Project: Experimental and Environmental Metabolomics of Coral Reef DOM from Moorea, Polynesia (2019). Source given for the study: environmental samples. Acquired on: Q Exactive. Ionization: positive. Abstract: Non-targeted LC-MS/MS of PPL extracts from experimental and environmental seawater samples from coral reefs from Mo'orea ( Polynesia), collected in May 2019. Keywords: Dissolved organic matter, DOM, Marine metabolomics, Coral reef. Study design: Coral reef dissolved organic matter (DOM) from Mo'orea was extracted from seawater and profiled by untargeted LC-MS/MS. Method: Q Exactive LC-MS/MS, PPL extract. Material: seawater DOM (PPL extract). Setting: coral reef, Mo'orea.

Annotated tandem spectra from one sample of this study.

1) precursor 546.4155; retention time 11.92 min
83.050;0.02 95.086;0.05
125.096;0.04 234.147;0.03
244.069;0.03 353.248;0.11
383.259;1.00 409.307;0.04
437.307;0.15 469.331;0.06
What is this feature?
No annotation.

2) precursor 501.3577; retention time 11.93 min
101.097;0.02 269.191;0.03
287.201;0.09 [C19H27O2+] 297.184;0.05 [C20H25O2+]
311.238;0.03 339.232;0.03
353.248;0.11 [C24H33O2+ (loss of C7H16O3)] 367.452;0.02
371.257;0.09 [C24H35O3+ (loss of C7H14O2)] 383.259;1.00 [C25H35O3+ (loss of C6H14O2)]
409.311;0.07 [C28H41O2+ (loss of C3H8O3)] 437.305;0.10 [C29H41O3+ (loss of C2H8O2)]
Best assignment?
The ion is C31H49O5+. (p = 0.95)

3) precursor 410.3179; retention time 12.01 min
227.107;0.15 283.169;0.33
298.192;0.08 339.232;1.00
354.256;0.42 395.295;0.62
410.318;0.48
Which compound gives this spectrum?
No confident match or formula.

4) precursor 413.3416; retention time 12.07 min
81.070;0.05 [C6H9+] 83.086;0.04 [C6H11+]
93.070;0.02 95.086;0.08 [C7H11+]
97.101;0.05 [C7H13+] 109.101;0.02
111.118;0.02 121.102;0.02
123.117;0.03 145.102;0.03
147.117;0.02 173.096;0.62 [C12H13O+]
175.112;0.33 [C12H15O+] 187.113;0.06 [C13H15O+]
191.107;1.00 [C12H15O2+] 201.128;0.07 [C14H17O+]
213.128;0.06 [C15H17O+] 215.144;0.11 [C15H19O+ (loss of C13H26O)]
227.144;0.10 [C16H19O+ (loss of C12H26O)] 229.159;0.05 [C16H21O+ (loss of C12H24O)]
241.160;0.07 [C17H21O+ (loss of C11H24O)] 358.717;0.02
395.331;0.59 [C28H43O+ (loss of H2O)] 413.342;0.48 [C28H45O2+ (precursor)]
Annotation?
Likely formula C28H44O2 ([M+H]+, ion C28H45O2+). Class: Steroids and steroid derivatives. (p = 0.96).
Structure candidates for C28H44O2 [M+H]+, most likely first: CC(C)C(C)CCC(C)C1CCC2C3=C(CCC21C)C1(C)CCC(O)CC1=CC3=O (in silico) 20%; none of these 80%

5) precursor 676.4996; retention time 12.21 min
81.070;0.03 83.086;0.03
95.086;0.05 [C7H11+] 97.101;0.03
109.101;0.03 216.196;0.11 [C12H26NO2+]
254.284;0.03 266.284;0.19 [C18H36N+]
284.295;0.17 [C18H38NO+] 464.447;0.05 [C30H58NO2+]
482.457;1.00 [C30H60NO3+ (loss of C6H10O7)] 500.467;0.25 [C30H62NO4+ (loss of C6H8O6)]
658.489;0.02
What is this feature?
Likely formula C36H69NO10 ([M+H]+, ion C36H70NO10+). (p = 0.96).
Structure candidates for C36H69NO10 [M+H]+, most likely first: CCCCCCCCCCCCCCCC(O)C(COC1OC(C(=O)O)C(O)C(O)C1O)NC(=O)C(O)CCCCCCCCCC (in silico) 19%; none of these 81%

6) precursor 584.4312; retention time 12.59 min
81.070;0.06 [C6H9+] 83.086;0.04 [C6H11+]
95.086;0.04 [C7H11+] 109.101;0.51 [C8H13+]
126.128;0.57 [C8H16N+] 149.024;0.08 [C8H5O3+]
167.034;0.02 292.155;1.00 [C16H22NO4+]
418.404;0.02 584.429;0.08 [C36H58NO5+ (precursor)]
What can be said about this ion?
Ion formula probably C36H58NO5+. (p = 0.83)

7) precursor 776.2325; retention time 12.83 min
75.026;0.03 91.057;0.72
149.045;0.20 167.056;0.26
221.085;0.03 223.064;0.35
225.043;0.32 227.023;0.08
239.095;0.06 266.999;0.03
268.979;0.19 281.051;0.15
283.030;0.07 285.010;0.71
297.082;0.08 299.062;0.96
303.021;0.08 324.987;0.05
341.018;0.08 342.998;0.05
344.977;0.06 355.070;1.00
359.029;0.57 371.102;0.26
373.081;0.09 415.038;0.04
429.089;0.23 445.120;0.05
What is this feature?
No confident match or formula.

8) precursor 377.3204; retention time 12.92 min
81.070;0.80 [C6H9+] 83.086;0.18 [C6H11+]
95.086;0.23 [C7H11+] 97.101;0.11 [C7H13+]
109.101;0.22 [C8H13+] 121.101;0.09 [C9H13+]
123.117;0.16 [C9H15+] 131.086;0.08 [C10H11+]
133.101;0.08 [C10H13+] 145.101;0.21 [C11H13+]
155.086;0.14 [C12H11+] 157.101;0.39 [C12H13+]
159.117;0.14 [C12H15+] 171.117;0.11 [C13H15+]
183.117;0.31 [C14H15+ (loss of C14H26)] 185.133;0.09 [C14H17+ (loss of C14H24)]
197.132;0.23 [C15H17+ (loss of C13H24)] 199.148;0.14 [C15H19+ (loss of C13H22)]
209.132;0.08 [C16H17+ (loss of C12H24)] 211.149;0.29 [C16H19+ (loss of C12H22)]
223.148;0.09 [C17H19+ (loss of C11H22)] 225.164;0.23 [C17H21+ (loss of C11H20)]
239.179;0.09 [C18H23+ (loss of C10H18)] 251.180;0.13 [C19H23+ (loss of C9H18)]
253.196;0.16 [C19H25+ (loss of C9H16)] 279.211;0.14 [C21H27+ (loss of C7H14)]
293.227;0.41 [C22H29+ (loss of C6H12)] 377.321;1.00 [C28H41+ (precursor)]
Which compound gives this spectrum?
The ion is C28H41+. (p = 0.98)
